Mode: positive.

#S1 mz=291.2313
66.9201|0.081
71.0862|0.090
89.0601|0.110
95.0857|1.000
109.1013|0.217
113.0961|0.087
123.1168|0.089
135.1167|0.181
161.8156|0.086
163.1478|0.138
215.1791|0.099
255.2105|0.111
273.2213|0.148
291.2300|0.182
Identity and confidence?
Ion formula C19H31O2+; adduct and structure open. (p = 1.00). RT 92 s. CE 30.
Peak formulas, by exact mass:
  71.0862 = C5H11+
  95.0857 = C7H11+
  109.1013 = C8H13+
  113.0961 = C7H13O+
  123.1168 = C9H15+
  135.1167 = C10H15+
  163.1478 = C12H19+
  215.1791 = C16H23+
  255.2105 = C19H27+
  273.2213 = C19H29O+
  291.2300 = precursor

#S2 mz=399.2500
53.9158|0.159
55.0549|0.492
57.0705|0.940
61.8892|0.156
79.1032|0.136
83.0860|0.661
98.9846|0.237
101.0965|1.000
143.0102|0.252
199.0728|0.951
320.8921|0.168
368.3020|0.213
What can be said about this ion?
[M+H]+ of Tri(butoxyethyl)phosphate (C18H39O7P); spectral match. CCCCOCCOP(=O)(OCCOCCCC)OCCOCCCC. RT 98 s. CE 30.
Peak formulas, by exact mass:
  55.0549 = C4H7+
  57.0705 = C4H9+
  83.0860 = C6H11+
  98.9846 = H4O4P+
  101.0965 = C6H13O+
  143.0102 = C2H8O5P+
  199.0728 = C6H16O5P+

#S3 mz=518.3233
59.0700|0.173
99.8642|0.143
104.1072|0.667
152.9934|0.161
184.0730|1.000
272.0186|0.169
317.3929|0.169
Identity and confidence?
Fragments are those of a lysophosphatidylcholine. Mass fits LPC 18:3, C26H48NO7P, as [M+H]+. The chain is known only by its carbons and double bonds. RT 102 s. CE 30.
Peak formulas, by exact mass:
  104.1072 = C5H14NO+
  184.0730 = C5H15NO4P+

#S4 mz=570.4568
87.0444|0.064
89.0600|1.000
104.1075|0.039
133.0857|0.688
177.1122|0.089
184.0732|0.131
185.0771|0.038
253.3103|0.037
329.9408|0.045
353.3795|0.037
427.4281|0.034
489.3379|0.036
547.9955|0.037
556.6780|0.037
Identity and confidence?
Likely formula C29H60O9 ([M+NH4]+, ion C29H64NO9+). Likely class: Organooxygen compounds. (p = 0.92). RT 106 s. CE 30.
Peak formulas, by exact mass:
  87.0444 = C4H7O2+
  89.0600 = C4H9O2+
  133.0857 = C6H13O3+
  177.1122 = C8H17O4+
  184.0732 = C9H12O4+•
Candidates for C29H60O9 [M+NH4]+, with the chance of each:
  CCCCCCCCCCCC(C)OCCOCCOCCOCCOCCOCCOCCOCCO: 26%
  CCCCCCCCCCCCCOCCOCCOCCOCCOCCOCCOCCOCCO: 14%
  CCCCCCCCCCC(CC)OCCOCCOCCOCCOCCOCCOCCOCCO (in silico): 4%
  CCCCCCC(CCCCCC)OCCOCCOCCOCCOCCOCCOCCOCCO (in silico): 3%
  something else: 53%

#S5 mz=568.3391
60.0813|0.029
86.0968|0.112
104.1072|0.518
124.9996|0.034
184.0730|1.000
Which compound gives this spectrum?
[M+H]+ of LPC 22:6, C30H50NO7P (rule-based lipid annotation). RT 111 s. CE 30.
Peak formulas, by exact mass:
  86.0968 = C5H12N+
  104.1072 = C5H14NO+
  184.0730 = C5H15NO4P+

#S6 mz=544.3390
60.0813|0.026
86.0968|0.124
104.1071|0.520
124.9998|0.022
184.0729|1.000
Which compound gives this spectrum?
Level 3: LPC 20:4 | C28H50NO7P | [M+H]+. The chain is known only by its carbons and double bonds. RT 117 s. CE 30.
Peak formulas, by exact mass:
  86.0968 = C5H12N+
  104.1071 = C5H14NO+
  184.0729 = C5H15NO4P+

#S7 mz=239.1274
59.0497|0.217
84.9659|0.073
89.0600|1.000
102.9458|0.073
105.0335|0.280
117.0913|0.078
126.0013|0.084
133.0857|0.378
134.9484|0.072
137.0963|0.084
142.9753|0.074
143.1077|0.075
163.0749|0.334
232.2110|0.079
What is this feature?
Likely formula C13H18O4 ([M+H]+, ion C13H19O4+). (p = 0.91). RT 118 s. CE 30.
Peak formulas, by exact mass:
  59.0497 = C3H7O+
  89.0600 = C4H9O2+
  105.0335 = C7H5O+
  117.0913 = C6H13O2+
  133.0857 = C6H13O3+
  137.0963 = C9H13O+
  143.1077 = C8H15O2+
  163.0749 = C10H11O2+

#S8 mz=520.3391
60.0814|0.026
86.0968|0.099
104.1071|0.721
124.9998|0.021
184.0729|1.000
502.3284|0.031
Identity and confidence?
Fragments are those of a lysophosphatidylcholine. Mass fits LPC 18:2, C26H50NO7P, as [M+H]+. RT 123 s. CE 30.
Peak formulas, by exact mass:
  86.0968 = C5H12N+
  104.1071 = C5H14NO+
  184.0729 = C5H15NO4P+

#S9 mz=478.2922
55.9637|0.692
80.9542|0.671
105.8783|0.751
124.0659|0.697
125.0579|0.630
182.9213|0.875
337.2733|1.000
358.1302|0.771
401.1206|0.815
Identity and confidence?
Fragments are those of a lysophosphatidylethanolamine. Mass fits LPE 18:2, C23H44NO7P, as [M+H]+. Double-bond position and branching are not determined. RT 125 s. CE 30.
Peak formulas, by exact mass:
  337.2733 = C21H37O3+

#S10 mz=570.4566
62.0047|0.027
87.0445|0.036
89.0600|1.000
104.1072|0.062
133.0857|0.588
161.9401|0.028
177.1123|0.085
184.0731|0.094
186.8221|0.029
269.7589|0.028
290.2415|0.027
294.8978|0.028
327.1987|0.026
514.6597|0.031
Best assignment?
Likely formula C29H60O9 ([M+NH4]+, ion C29H64NO9+). Likely class: Organooxygen compounds. (p = 0.93). RT 127 s. CE 30.
Peak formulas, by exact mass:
  89.0600 = C4H9O2+
  133.0857 = C6H13O3+
  177.1123 = C8H17O4+
Candidates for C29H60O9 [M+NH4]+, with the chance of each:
  CCCCCCCCCCCC(C)OCCOCCOCCOCCOCCOCCOCCOCCO: 26%
  CCCCCCCCCCCCCOCCOCCOCCOCCOCCOCCOCCOCCO: 14%
  CCCCCCCCCCC(CC)OCCOCCOCCOCCOCCOCCOCCOCCO (in silico): 4%
  CCCCCCC(CCCCCC)OCCOCCOCCOCCOCCOCCOCCOCCO (in silico): 3%
  something else: 53%

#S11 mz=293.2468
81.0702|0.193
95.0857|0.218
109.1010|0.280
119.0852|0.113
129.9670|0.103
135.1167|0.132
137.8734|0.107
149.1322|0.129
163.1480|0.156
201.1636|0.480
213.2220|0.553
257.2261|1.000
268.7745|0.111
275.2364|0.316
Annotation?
Ion formula C19H33O2+; adduct and structure open. (p = 1.00). RT 134 s. CE 30.
Peak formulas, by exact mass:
  81.0702 = C6H9+
  95.0857 = C7H11+
  109.1010 = C8H13+
  119.0852 = C9H11+
  135.1167 = C10H15+
  149.1322 = C11H17+
  163.1480 = C12H19+
  213.2220 = C14H29O+
  257.2261 = C19H29+
  275.2364 = C19H31O+

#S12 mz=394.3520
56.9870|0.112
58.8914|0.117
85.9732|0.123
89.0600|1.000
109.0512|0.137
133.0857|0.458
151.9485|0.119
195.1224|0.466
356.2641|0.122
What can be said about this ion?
Likely formula C21H44O5 ([M+NH4]+, ion C21H48NO5+). Likely class: Organooxygen compounds. (p = 0.93). RT 135 s. CE 30.
Peak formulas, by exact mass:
  195.1224 = C8H19O5+
Candidates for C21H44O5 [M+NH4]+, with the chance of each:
  2-[2-[2-(2-tridecoxyethoxy)ethoxy]ethoxy]ethanol, CCCCCCCCCCCCCOCCOCCOCCOCCO: 16%
  CCCCCCCCCCCC(C)OCCOCCOCCOCCO (in silico): 3%
  something else: 81%

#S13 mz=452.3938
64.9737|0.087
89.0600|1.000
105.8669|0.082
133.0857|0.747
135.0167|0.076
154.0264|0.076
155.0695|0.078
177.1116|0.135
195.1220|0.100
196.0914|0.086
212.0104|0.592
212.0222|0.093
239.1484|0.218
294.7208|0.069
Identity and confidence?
Likely formula C24H50O6 ([M+NH4]+, ion C24H54NO6+). (p = 0.92). RT 139 s. CE 30.
Peak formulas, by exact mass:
  155.0695 = C8H11O3+
  195.1220 = C8H19O5+
  239.1484 = C10H23O6+
Candidates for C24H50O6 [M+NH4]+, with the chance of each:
  CCCCCCCCCCCCCCOCCOCCOCCOCCOCCO: 30%
  CCCCCCCCCCCCC(C)OCCOCCOCCOCCOCCO (in silico): 6%
  CCCCCCCCCCCC(CC)OCCOCCOCCOCCOCCO (in silico): 3%
  something else: 61%

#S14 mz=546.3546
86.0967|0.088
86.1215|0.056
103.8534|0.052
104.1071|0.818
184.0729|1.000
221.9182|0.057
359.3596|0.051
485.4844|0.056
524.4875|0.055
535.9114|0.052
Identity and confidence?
Fragments are those of a lysophosphatidylcholine. Mass fits LPC 20:3, C28H52NO7P, as [M+H]+. RT 142 s. CE 30.
Peak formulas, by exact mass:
  86.0967 = C5H12N+
  104.1071 = C5H14NO+
  184.0729 = C5H15NO4P+

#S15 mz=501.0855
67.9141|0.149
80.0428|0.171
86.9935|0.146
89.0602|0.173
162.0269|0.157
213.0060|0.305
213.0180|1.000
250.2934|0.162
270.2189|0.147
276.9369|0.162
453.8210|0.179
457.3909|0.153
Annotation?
Ion formula C23H21F3KN2O3S+; adduct and structure open. This ion alone may not settle the call. (p = 0.90). RT 147 s. CE 30.
Peak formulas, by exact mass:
  213.0060 = C9H6KN2O2+

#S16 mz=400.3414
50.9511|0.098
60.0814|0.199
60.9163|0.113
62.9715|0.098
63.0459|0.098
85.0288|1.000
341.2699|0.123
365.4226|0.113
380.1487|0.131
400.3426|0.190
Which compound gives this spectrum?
Fragments are those of a acylcarnitine. Mass fits CAR 16:0, C23H45NO4, as [M+H]+. The spectrum gives chain length, not branching or attachment site. RT 150 s. CE 30.
Peak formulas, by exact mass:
  60.0814 = C3H10N+
  85.0288 = C4H5O2+
  341.2699 = C20H37O4+
  400.3426 = precursor

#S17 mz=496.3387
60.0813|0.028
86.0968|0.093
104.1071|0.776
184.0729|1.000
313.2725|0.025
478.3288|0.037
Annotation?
LPC 16:0, C24H50NO7P, [M+H]+; lysophosphatidylcholine by its class-specific fragments. RT 151 s. CE 30.
Peak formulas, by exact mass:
  86.0968 = C5H12N+
  104.1071 = C5H14NO+
  184.0729 = C5H15NO4P+

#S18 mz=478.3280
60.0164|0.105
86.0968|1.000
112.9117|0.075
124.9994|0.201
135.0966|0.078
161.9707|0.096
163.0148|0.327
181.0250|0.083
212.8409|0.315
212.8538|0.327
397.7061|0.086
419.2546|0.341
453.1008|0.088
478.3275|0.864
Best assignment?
Lipid LPC 16:0 (C24H50NO7P, [M+H-H2O]+); chains and positions are not fixed. (p = 0.95). RT 155 s. CE 30.
Peak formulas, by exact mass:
  86.0968 = C5H12N+
  124.9994 = C2H6O4P+
  163.0148 = C5H8O4P+
  478.3275 = precursor

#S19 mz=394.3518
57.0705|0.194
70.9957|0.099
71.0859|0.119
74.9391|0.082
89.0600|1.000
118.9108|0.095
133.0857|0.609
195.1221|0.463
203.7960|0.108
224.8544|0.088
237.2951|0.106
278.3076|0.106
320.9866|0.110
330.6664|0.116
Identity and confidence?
Likely formula C21H44O5 ([M+NH4]+, ion C21H48NO5+). Likely class: Organooxygen compounds. (p = 0.91). RT 156 s. CE 30.
Peak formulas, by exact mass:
  57.0705 = C4H9+
  71.0859 = C5H11+
  195.1221 = C8H19O5+
Candidates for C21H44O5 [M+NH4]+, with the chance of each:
  2-[2-[2-(2-tridecoxyethoxy)ethoxy]ethoxy]ethanol, CCCCCCCCCCCCCOCCOCCOCCOCCO: 16%
  CCCCCCCCCCCC(C)OCCOCCOCCOCCO (in silico): 3%
  something else: 81%

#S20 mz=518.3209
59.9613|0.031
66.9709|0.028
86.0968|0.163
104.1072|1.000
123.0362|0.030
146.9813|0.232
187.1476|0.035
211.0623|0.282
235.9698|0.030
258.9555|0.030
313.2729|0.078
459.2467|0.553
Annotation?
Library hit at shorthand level: LPC 16:0 | C24H50NO7P | [M+Na]+. RT 157 s. CE 30.
Peak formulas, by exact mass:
  86.0968 = C5H12N+
  104.1072 = C5H14NO+
  146.9813 = C2H5NaO4P+

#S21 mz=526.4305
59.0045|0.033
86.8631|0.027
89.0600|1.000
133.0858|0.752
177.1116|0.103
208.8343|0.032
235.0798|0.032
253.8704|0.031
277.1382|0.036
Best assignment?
Likely formula C27H56O8 ([M+NH4]+, ion C27H60NO8+). (p = 0.95). RT 158 s. CE 30.
Candidates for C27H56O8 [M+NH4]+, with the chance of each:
  CCCCCCCCCCCCCOCCOCCOCCOCCOCCOCCOCCO: 19%
  CCCCCCCCCCCC(C)OCCOCCOCCOCCOCCOCCOCCO (in silico): 10%
  something else: 71%

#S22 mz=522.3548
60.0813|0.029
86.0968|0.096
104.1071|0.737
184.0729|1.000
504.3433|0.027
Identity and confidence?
Fragments are those of a lysophosphatidylcholine. Mass fits LPC 18:1, C26H52NO7P, as [M+H]+. Double-bond position and branching are not determined. RT 165 s. CE 30.
Peak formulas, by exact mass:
  86.0968 = C5H12N+
  104.1071 = C5H14NO+
  184.0729 = C5H15NO4P+

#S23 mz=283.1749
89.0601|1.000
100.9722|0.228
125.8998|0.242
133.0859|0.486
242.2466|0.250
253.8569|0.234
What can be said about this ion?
Ion formula C12H27O7+; adduct and structure open. May be an in-source fragment. (p = 1.00). RT 176 s. CE 30.
Peak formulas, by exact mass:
  89.0601 = C4H9O2+
  133.0859 = C6H13O3+

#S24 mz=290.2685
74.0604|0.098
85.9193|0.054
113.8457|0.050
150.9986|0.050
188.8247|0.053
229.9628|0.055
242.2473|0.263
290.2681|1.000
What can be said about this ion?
Ion formula C16H36NO3+; adduct and structure open. (p = 0.91). RT 188 s. CE 30.
Peak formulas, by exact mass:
  74.0604 = C3H8NO+
  242.2473 = C15H32NO+
  290.2681 = precursor

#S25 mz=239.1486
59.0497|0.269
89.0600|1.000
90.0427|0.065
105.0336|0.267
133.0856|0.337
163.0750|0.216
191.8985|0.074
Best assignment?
Ion formula C10H23O6+; adduct and structure open. (p = 1.00). RT 203 s. CE 30.
Peak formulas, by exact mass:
  59.0497 = C3H7O+
  89.0600 = C4H9O2+
  105.0336 = C7H5O+
  133.0856 = C6H13O3+

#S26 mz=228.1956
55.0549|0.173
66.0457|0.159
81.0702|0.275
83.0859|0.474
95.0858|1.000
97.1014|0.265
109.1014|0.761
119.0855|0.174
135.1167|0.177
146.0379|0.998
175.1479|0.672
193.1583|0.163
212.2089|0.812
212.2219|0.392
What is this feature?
Ion formula C13H26NO2+; adduct and structure open. (p = 1.00). RT 227 s. CE 30.
Peak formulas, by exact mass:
  55.0549 = C4H7+
  81.0702 = C6H9+
  83.0859 = C6H11+
  95.0858 = C7H11+
  97.1014 = C7H13+
  109.1014 = C8H13+
  119.0855 = C9H11+
  135.1167 = C10H15+
  175.1479 = C13H19+
  193.1583 = C13H21O+

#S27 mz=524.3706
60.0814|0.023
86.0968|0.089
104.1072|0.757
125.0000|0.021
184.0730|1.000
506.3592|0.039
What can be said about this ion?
LPC 18:0, C26H54NO7P, [M+H]+; lysophosphatidylcholine by its class-specific fragments. The spectrum gives chain length, not branching or attachment site. RT 239 s. CE 30.
Peak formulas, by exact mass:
  86.0968 = C5H12N+
  104.1072 = C5H14NO+
  184.0730 = C5H15NO4P+

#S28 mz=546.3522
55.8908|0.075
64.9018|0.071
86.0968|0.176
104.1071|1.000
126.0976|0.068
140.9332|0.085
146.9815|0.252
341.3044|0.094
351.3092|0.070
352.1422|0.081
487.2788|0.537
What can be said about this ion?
Lipid LPC 18:0 (C26H54NO7P, [M+Na]+), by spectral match. RT 244 s. CE 30.
Peak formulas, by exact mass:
  86.0968 = C5H12N+
  104.1071 = C5H14NO+
  146.9815 = C2H5NaO4P+
  341.3044 = C21H41O3+
  487.2788 = C23H45NaO7P+

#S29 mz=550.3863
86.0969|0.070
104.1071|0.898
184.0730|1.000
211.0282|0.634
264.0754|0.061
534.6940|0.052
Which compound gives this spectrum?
Level 3: LPC 20:1 | C28H56NO7P | [M+H]+. The chain is known only by its carbons and double bonds. RT 249 s. CE 30.
Peak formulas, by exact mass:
  86.0969 = C5H12N+
  104.1071 = C5H14NO+
  184.0730 = C5H15NO4P+

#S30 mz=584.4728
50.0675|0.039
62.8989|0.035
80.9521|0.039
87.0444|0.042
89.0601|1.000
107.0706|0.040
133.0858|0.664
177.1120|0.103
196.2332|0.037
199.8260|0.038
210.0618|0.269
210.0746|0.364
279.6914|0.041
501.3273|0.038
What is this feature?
Ion formula C30H66NO9+; adduct and structure open. Likely class: Organooxygen compounds. (p = 0.97). RT 253 s. CE 30.
Peak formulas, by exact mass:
  87.0444 = C4H7O2+
  89.0601 = C4H9O2+
  133.0858 = C6H13O3+
  177.1120 = C8H17O4+
  210.0618 = C6H12NO7+

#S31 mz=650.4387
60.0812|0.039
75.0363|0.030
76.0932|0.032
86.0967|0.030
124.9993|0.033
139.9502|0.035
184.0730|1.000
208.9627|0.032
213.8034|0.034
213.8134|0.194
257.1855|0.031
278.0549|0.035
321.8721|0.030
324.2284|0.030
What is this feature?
Lipid PC 25:1;O (C33H64NO9P, [M+H]+); chains and positions are not fixed. (p = 0.93). RT 256 s. CE 30.
Peak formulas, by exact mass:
  184.0730 = C5H15NO4P+

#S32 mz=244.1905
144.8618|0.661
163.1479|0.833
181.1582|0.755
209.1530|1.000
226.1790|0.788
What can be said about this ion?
Ion formula C13H26NO3+; adduct and structure open. (p = 0.99). RT 271 s. CE 30.
Peak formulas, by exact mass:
  163.1479 = C12H19+
  181.1582 = C12H21O+
  209.1530 = C13H21O2+

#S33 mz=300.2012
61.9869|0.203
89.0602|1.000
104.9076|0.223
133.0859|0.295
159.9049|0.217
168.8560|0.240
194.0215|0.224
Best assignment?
Ion formula C12H30NO7+; adduct and structure open. This ion alone may not settle the call. (p = 0.97). RT 271 s. CE 30.
Peak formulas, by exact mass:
  89.0602 = C4H9O2+
  133.0859 = C6H13O3+

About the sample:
Mass spectrometer: Thermo Q Exactive HF-X Orbitrap
Run type: pooled QC
Method: reversed phase C30, polarity switching
Sample metadata: sec fraction: QC Pool; sample source: Plasma VLDL Fraction; chromatography: Reversed phase; Thermo Accucore C30 (150 x 2.1 mm, 2.6 µm)
Project: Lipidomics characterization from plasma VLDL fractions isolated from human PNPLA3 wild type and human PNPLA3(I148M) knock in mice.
